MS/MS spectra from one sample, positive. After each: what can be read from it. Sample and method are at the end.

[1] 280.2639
DOMINANT: 81.070 [C6H9+] / 83.086 [C6H11+] / 95.086 [C7H11+] / 109.101 [C8H13+] / 245.226 [C18H29+ (H2O + NH3 lost)] / 263.237 [C18H31O+ (NH3 lost)] / 280.264 [C18H34NO+ precursor]. INTERMEDIATE: 93.070 [C7H9+] / 97.101 [C7H13+] / 105.070 [C8H9+] / 107.085 [C8H11+] / 114.091 [C6H12NO+] / 119.085 [C9H11+] / 121.101 / 123.117 [C9H15+] / 133.101 [C10H13+] / 135.117 [C10H15+] / 161.132.
Annotation: The ion is C18H34NO+. Confidence 0.99. Elutes at 9.6 min.

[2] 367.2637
DOMINANT: 93.070 [C7H9+] / 105.070 [C8H9+] / 107.086 [C8H11+] / 119.086 [C9H11+] / 121.101 / 131.086 [C10H11+] / 133.101 [C10H13+] / 145.101 [C11H13+] / 157.101 [C12H13+]. INTERMEDIATE: 81.070 [C6H9+] / 91.054 [C7H7+] / 95.049 [C6H7O+] / 95.086 [C7H11+] / 109.101 [C8H13+] / 159.117 [C12H15+] / 161.096 [C11H13O+] / 171.117 [C13H15+] / 173.133 [C13H17+].
Annotation: The ion is C25H35O2+. Confidence 0.99. Elutes at 9.7 min.
Possible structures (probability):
CC(C=O)=CC=CC=C(C)C=CC=C(C)C=CC1C(C)=CC(O)CC1(C)C as [M+H]+ (0.19)
CC(C=O)=CC=CC=C(C)C=CC=C(C)C=CC1(O)C(C)(C)CCCC1(C)O as [M+H-H2O]+ (0.08)
not listed (0.73)

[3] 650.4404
DOMINANT: 184.073 [C5H15NO4P+]. INTERMEDIATE: 86.097 [C5H12N+] / 125.000 [C2H6O4P+].
Annotation: [M]+ of PC 25:1;O, C33H65NO9P. Confidence 0.98. Elutes at 9.7 min.

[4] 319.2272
DOMINANT: 81.070 [C6H9+] / 93.070 [C7H9+] / 107.085 [C8H11+] / 131.085 [C10H11+] / 133.065 [C9H9O+] / 149.096 [C10H13O+] / 177.091 [C11H13O2+]. INTERMEDIATE: 79.054 [C6H7+] / 91.054 [C7H7+] / 95.049 [C6H7O+] / 105.070 [C8H9+] / 107.049 [C7H7O+] / 117.070 [C9H9+] / 121.101 / 135.080 [C9H11O+] / 159.081 [C11H11O+] / 273.185 [C18H25O2+ (C2H6O lost)] / 319.226 [C20H31O3+ precursor].
Annotation: The ion is C20H31O3+. Confidence 1.00. Elutes at 9.7 min.

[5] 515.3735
DOMINANT: 79.054 [C6H7+] / 93.070 [C7H9+] / 515.374 [C32H51O5+ precursor]. INTERMEDIATE: 81.070 [C6H9+] / 91.054 [C7H7+] / 95.085 [C7H11+] / 105.070 [C8H9+] / 107.086 [C8H11+] / 109.101 [C8H13+] / 119.086 [C9H11+] / 121.101 / 131.086 [C10H11+] / 133.101 [C10H13+] / 135.117 [C10H15+] / 145.101 [C11H13+] / 159.117 [C12H15+]. MINOR: 95.049 [C6H7O+] / 423.326 [C29H43O2+ (C3H8O3 lost)].
Annotation: The ion is C32H51O5+. Confidence 0.99. Elutes at 9.7 min.

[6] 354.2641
DOMINANT: 133.101 [C10H13+] / 151.112 [C10H15O+]. INTERMEDIATE: 79.054 [C6H7+] / 81.070 [C6H9+] / 83.049 [C5H7O+] / 91.054 [C7H7+] / 93.070 [C7H9+] / 105.070 [C8H9+] / 107.086 [C8H11+] / 109.101 [C8H13+] / 123.117 [C9H15+] / 179.107 [C11H15O2+] / 197.154 [C12H21O2+] / 273.186 [C18H25O2+ (C2H11NO2 lost)]. MINOR: 95.086 [C7H11+] / 131.085 [C10H11+] / 291.196 [C18H27O3+ (C2H9NO lost)] / 319.226 [C20H31O3+ (H2O + NH3 lost)].
Annotation: The ion is C20H36NO4+. Confidence 1.00. Elutes at 9.8 min.

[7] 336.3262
DOMINANT: 81.070 [C6H9+] / 83.086 [C6H11+] / 95.086 [C7H11+] / 109.101 [C8H13+] / 319.300 [C22H39O+ (NH3 lost)]. INTERMEDIATE: 91.054 [C7H7+] / 93.070 [C7H9+] / 97.101 [C7H13+] / 107.086 [C8H11+] / 111.117 [C8H15+] / 119.086 [C9H11+] / 121.101 / 123.117 [C9H15+] / 133.101 [C10H13+] / 135.117 [C10H15+] / 147.117 [C11H15+] / 301.289 [C22H37+ (H2O + NH3 lost)] / 336.326 [C22H42NO+ precursor].
Annotation: Likely formula C22H41NO ([M+H]+, ion C22H42NO+). Confidence 0.95. Elutes at 9.8 min.

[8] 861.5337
DOMINANT: 861.532 [C46H78NaO13+ precursor]. INTERMEDIATE: 81.070 [C6H9+] / 85.029 [C4H5O2+] / 93.070 [C7H9+] / 97.028 [C5H5O2+] / 365.229 [C19H34NaO5+] / 519.293 [C27H44NaO8+] / 583.310. MINOR: 73.029 [C3H5O2+] / 79.054 [C6H7+] / 91.039 [C3H7O3+] / 91.054 [C7H7+] / 95.086 [C7H11+] / 101.023 [C4H5O3+] / 105.070 [C8H9+] / 107.086 [C8H11+] / 109.101 [C8H13+] / 243.085 [C9H16NaO6+].
Annotation: Likely formula C46H78O13 ([M+Na]+, ion C46H78NaO13+). Confidence 0.92. Elutes at 9.8 min.

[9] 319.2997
DOMINANT: 81.070 [C6H9+] / 95.086 [C7H11+] / 109.101 [C8H13+] / 319.299 [C22H39O+ precursor]. INTERMEDIATE: 79.054 [C6H7+] / 83.086 [C6H11+] / 93.070 [C7H9+] / 97.101 [C7H13+] / 107.085 [C8H11+] / 121.101 / 123.117 [C9H15+] / 135.117 [C10H15+] / 137.132 [C10H17+] / 301.289 [C22H37+ (H2O lost)]. MINOR: 91.054 [C7H7+] / 105.070 [C8H9+] / 133.101 [C10H13+] / 147.117 [C11H15+].
Annotation: The ion is C22H39O+. Confidence 1.00. Possibly an in-source product of scan 7. Elutes at 9.8 min.

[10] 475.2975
DOMINANT: 251.047 [C12H12O4P+] / 363.172 [C20H28O4P+]. INTERMEDIATE: 307.109 [C16H20O4P+] / 419.234 [C24H36O4P+ (C4H8 lost)].
Annotation: Likely formula C28H43O4P ([M+H]+, ion C28H44O4P+). Confidence 0.99. Elutes at 9.8 min.
Possible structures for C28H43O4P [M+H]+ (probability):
bis(2,4-ditert-butylphenyl) hydrogen phosphate, CC(C)(C)c1ccc(OP(=O)(O)Oc2ccc(C(C)(C)C)cc2C(C)(C)C)c(C(C)(C)C)c1 (0.41)
not listed (0.59)

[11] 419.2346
DOMINANT: 251.047 [C12H12O4P+] / 363.172 [C20H28O4P+ (C4H8 lost)]. INTERMEDIATE: 307.109 [C16H20O4P+].
Annotation: The ion is C24H36O4P+. May be an in-source fragment. Confidence 0.99. Elutes at 9.8 min.

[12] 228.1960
DOMINANT: 95.086 [C7H11+] / 109.101 [C8H13+] / 163.940 / 175.148 [C13H19+ (2 H2O + NH3 lost)]. INTERMEDIATE: 81.070 [C6H9+] / 83.086 [C6H11+] / 90.948 / 93.070 [C7H9+] / 97.101 [C7H13+] / 105.935 / 119.085 [C9H11+] / 128.951 / 133.101 [C10H13+ (C3H13NO2 lost)] / 135.945 / 146.961 / 181.951 / 186.956 / 193.159 [C13H21O+ (H2O + NH3 lost)].
Annotation: The ion is C13H26NO2+. Class: Fatty Acyls. Confidence 1.00. Elutes at 10.0 min.

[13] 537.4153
DOMINANT: 79.054 [C6H7+] / 93.070 [C7H9+] / 281.175 [C16H25O4+] / 313.274 [C19H37O3+] / 519.405 [C32H55O5+ (H2O lost)]. INTERMEDIATE: 71.086 [C5H11+] / 81.070 [C6H9+] / 83.086 [C6H11+] / 91.054 [C7H7+] / 95.049 [C6H7O+] / 95.086 [C7H11+] / 105.070 [C8H9+] / 119.086 [C9H11+] / 129.070 [C10H9+] / 147.117 [C11H15+] / 161.133 [C12H17+] / 171.117 [C13H15+] / 207.138 [C13H19O2+].
Annotation: The ion is C32H57O6+. Confidence 0.92. Elutes at 10.1 min.

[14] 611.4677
DOMINANT: 81.070 [C6H9+] / 93.070 [C7H9+] / 95.086 [C7H11+] / 611.467 [C39H63O5+ precursor]. INTERMEDIATE: 79.054 [C6H7+] / 91.054 [C7H7+] / 105.070 [C8H9+] / 107.086 [C8H11+] / 109.101 [C8H13+] / 119.086 [C9H11+] / 121.101 / 131.086 [C10H11+] / 133.101 [C10H13+] / 145.101 [C11H13+] / 147.117 [C11H15+] / 159.117 [C12H15+] / 259.206 [C18H27O+] / 335.258 [C21H35O3+].
Annotation: The ion is C39H63O5+. Confidence 0.99. Elutes at 10.1 min.

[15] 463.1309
DOMINANT: 223.064 / 225.043 / 299.062 [C16H13NO3S+•]. INTERMEDIATE: 73.047 / 91.057 [C4H11S+] / 167.056 / 227.022 / 281.050 [C16H11NO2S+•] / 283.031 / 285.010 / 355.071 [C19H13F2N2OS+]. MINOR: 149.045 / 266.999 / 268.978 / 297.083 / 359.028.
Annotation: C23H25F3N2O5S, [M+H-2H2O]+, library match (level 2). SMILES CC1CN(c2ccc(OC(F)(F)F)cc2)CC(C)N1S(=O)(=O)c1cccc2c1CC(C(=O)O)C2. Elutes at 10.2 min.

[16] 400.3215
DOMINANT: 121.065 [C8H9O+]. INTERMEDIATE: 138.091 [C8H12NO+] / 400.321 [C26H42NO2+ precursor]. MINOR: 81.070 [C6H9+] / 91.054 / 93.070 [C7H9+] / 95.086.
Annotation: Likely formula C26H41NO2 ([M+H]+, ion C26H42NO2+). Class: Phenols. Confidence 0.80. Elutes at 10.3 min.

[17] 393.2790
DOMINANT: 81.070 [C6H9+] / 93.070 [C7H9+] / 95.049 [C6H7O+] / 95.086 [C7H11+] / 105.070 [C8H9+] / 107.086 [C8H11+] / 119.086 [C9H11+] / 131.085 [C10H11+] / 133.101 [C10H13+] / 145.101 [C11H13+] / 157.101 [C12H13+] / 159.117 [C12H15+]. INTERMEDIATE: 79.054 [C6H7+] / 91.054 [C7H7+] / 109.101 [C8H13+] / 121.101 / 143.085 [C11H11+] / 173.132 [C13H17+].
Annotation: Likely formula C27H36O2 ([M+H]+, ion C27H37O2+). Confidence 0.75. Elutes at 10.3 min.
Possible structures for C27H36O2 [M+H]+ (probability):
3-hydroxy-10'-apo-alpha-carotenal, CC(C=CC=O)=CC=CC=C(C)C=CC=C(C)C=CC1C(C)=CC(O)CC1(C)C (0.21)
not listed (0.79)

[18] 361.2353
DOMINANT: 343.224 [C20H32NaO3+ (H2O lost)] / 361.235 [C20H34NaO4+ precursor]. MINOR: 91.054 [C7H7+] / 119.086 [C9H11+] / 209.081 / 223.131 [C11H20NaO3+] / 268.299 / 280.081 / 336.226.
Annotation: Likely formula C20H34O4 ([M+Na]+, ion C20H34NaO4+). Confidence 0.92. Elutes at 10.4 min.

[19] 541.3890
DOMINANT: 79.054 [C6H7+] / 81.070 [C6H9+] / 91.054 [C7H7+] / 93.070 [C7H9+] / 541.389 [C34H53O5+ precursor]. INTERMEDIATE: 95.049 [C6H7O+] / 95.086 [C7H11+] / 105.070 [C8H9+] / 107.086 [C8H11+] / 119.086 [C9H11+] / 121.101 / 129.070 [C10H9+] / 133.101 [C10H13+] / 145.101 [C11H13+] / 147.117 [C11H15+] / 161.132 [C12H17+] / 171.117 [C13H15+] / 207.138 [C13H19O2+].
Annotation: The ion is C34H53O5+. Confidence 0.98. Elutes at 10.4 min.

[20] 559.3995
DOMINANT: 79.054 [C6H7+] / 81.070 [C6H9+] / 91.054 [C7H7+] / 93.070 [C7H9+] / 95.086 [C7H11+] / 335.259 [C21H35O3+] / 541.389 [C34H53O5+ (H2O lost)]. INTERMEDIATE: 95.049 [C6H7O+] / 105.070 [C8H9+] / 107.085 [C8H11+] / 119.086 [C9H11+] / 121.101 / 133.101 [C10H13+] / 147.117 [C11H15+] / 161.132 [C12H17+] / 171.117 [C13H15+] / 207.138 [C13H19O2+] / 281.174 [C16H25O4+].
Annotation: Best ion formula, uncertain: C34H55O6+. Confidence 0.81. Elutes at 10.4 min.

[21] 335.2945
DOMINANT: 81.070 [C6H9+] / 95.086 [C7H11+]. INTERMEDIATE: 79.054 [C6H7+] / 83.086 [C6H11+] / 91.054 [C7H7+] / 93.070 [C7H9+] / 105.070 [C8H9+] / 107.086 [C8H11+] / 109.101 [C8H13+] / 119.085 [C9H11+] / 121.101 / 123.117 [C9H15+] / 133.101 [C10H13+] / 135.117 [C10H15+] / 335.295 [C22H39O2+ precursor]. MINOR: 147.117 [C11H15+] / 149.133 [C11H17+] / 161.133 [C12H17+].
Annotation: The ion is C22H39O2+. Confidence 1.00. Elutes at 10.4 min.

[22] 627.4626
DOMINANT: 81.070 [C6H9+] / 91.054 [C7H7+] / 93.070 [C7H9+] / 95.086 [C7H11+] / 219.174 [C15H23O+] / 275.201 [C18H27O2+] / 335.258 [C21H35O3+] / 609.450 [C39H61O5+ (H2O lost)]. INTERMEDIATE: 79.054 [C6H7+] / 105.070 [C8H9+] / 107.086 [C8H11+] / 109.102 [C8H13+] / 119.086 [C9H11+] / 121.101 / 131.085 [C10H11+] / 133.101 [C10H13+] / 145.101 [C11H13+] / 147.117 [C11H15+].
Annotation: Best ion formula, uncertain: C39H63O6+. Confidence 0.76. Elutes at 10.5 min.

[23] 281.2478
DOMINANT: 81.070 [C6H9+] / 83.086 [C6H11+] / 95.086 [C7H11+] / 97.101 [C7H13+] / 109.101 [C8H13+] / 133.101 [C10H13+] / 245.226 [C18H29+ (2 H2O lost)] / 263.237 [C18H31O+ (H2O lost)]. INTERMEDIATE: 93.070 [C7H9+] / 105.070 [C8H9+] / 107.085 [C8H11+] / 111.117 [C8H15+] / 119.086 [C9H11+] / 121.101 / 123.117 [C9H15+] / 135.117 [C10H15+] / 147.117 [C11H15+] / 161.133.
Annotation: The ion is C18H33O2+. Class: Fatty Acyls. Confidence 1.00. Elutes at 10.6 min.

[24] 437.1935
DOMINANT: 113.000 / 169.026 [C9H6NaO2+] / 437.193 [C24H30NaO6+ precursor]. INTERMEDIATE: 170.030. MINOR: 71.086 [C5H11+] / 81.070 [C6H9+] / 95.085 [C7H11+] / 113.963 / 114.003 / 115.004 / 156.103 / 167.155 / 171.031 / 222.140 / 267.294 / 278.748 / 354.658 / 375.192 [C23H28NaO3+ (CH2O3 lost)].
Annotation: Best ion formula, uncertain: C24H30NaO6+. Confidence 0.90. Elutes at 10.8 min.

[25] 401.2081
DOMINANT: 105.070 [C8H9+] / 119.086 [C9H11+] / 131.086 [C10H11+] / 133.101 [C10H13+] / 145.101 [C11H13+] / 157.101 [C12H13+]. INTERMEDIATE: 81.070 [C6H9+] / 91.054 [C7H7+] / 93.070 [C7H9+] / 107.086 [C8H11+] / 109.065 [C7H9O+] / 121.101 / 143.086 [C11H11+] / 159.117 [C12H15+] / 171.117 [C13H15+] / 173.133 [C13H17+] / 187.148 [C14H19+] / 209.132 [C16H17+].
Annotation: Formula C22H34O4 ([M+K]+), rings plus double bonds: 6. No structure assigned. Elutes at 10.8 min.

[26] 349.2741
DOMINANT: 179.143 [C12H19O+] / 349.274 [C22H37O3+ precursor]. INTERMEDIATE: 109.065 [C7H9O+] / 123.080 [C8H11O+]. MINOR: 81.070 [C6H9+] / 95.086 / 331.264.
Annotation: The ion is C22H37O3+. Confidence 1.00. Elutes at 10.9 min.

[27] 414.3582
DOMINANT: 104.071 [C4H10NO2+] / 119.086 [C9H11+]. INTERMEDIATE: 83.086 [C6H11+] / 97.101 [C7H13+] / 102.055 [C4H8NO2+] / 111.117 [C8H15+] / 396.349. MINOR: 71.086 [C5H11+] / 71.104 / 93.070 [C7H9+] / 95.086 [C7H11+] / 102.079 / 119.855 / 293.284 [C20H37O+] / 315.737.
Annotation: The ion is C24H48NO4+. Confidence 0.99. Elutes at 10.9 min.

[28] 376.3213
DOMINANT: 121.065 [C8H9O+]. INTERMEDIATE: 138.091 [C8H12NO+] / 376.321 [C24H42NO2+ precursor]. MINOR: 93.070 [C7H9+].
Annotation: [M+H]+ of C24H41NO2; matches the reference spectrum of C(CCCCCCCC)CCCCCCC(=O)NCCc1ccc(O)cc1. Chain, branch and double-bond positions are not determined. Elutes at 10.9 min.

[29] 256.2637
DOMINANT: 256.264 [C16H34NO+ precursor]. INTERMEDIATE: 88.076 [C4H10NO+]. MINOR: 71.086 [C5H11+] / 95.085 [C7H11+] / 102.091 [C5H12NO+] / 116.107 [C6H14NO+] / 134.104 / 144.140 / 182.067 / 182.083 / 232.927.
Annotation: Likely formula C16H33NO ([M+H]+, ion C16H34NO+). Confidence 0.99. Elutes at 11.0 min.
Possible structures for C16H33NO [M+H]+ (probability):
Palmitamide, CCCCCCCCCCCCCCCC(N)=O (0.20)
not listed (0.80)

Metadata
Listed for the study as a whole: Homo sapiens, Solanum lycopersicum
Instrument: Q Exactive
Method: C18-polar chromatography, positive mode, Q Exactive
Material: mixture of extracts
Group: mixture percent fecal 1_fecal 2_tomato_serum: 0_0_75_25
Extract: 70/30 methanol/water, SPE
Study: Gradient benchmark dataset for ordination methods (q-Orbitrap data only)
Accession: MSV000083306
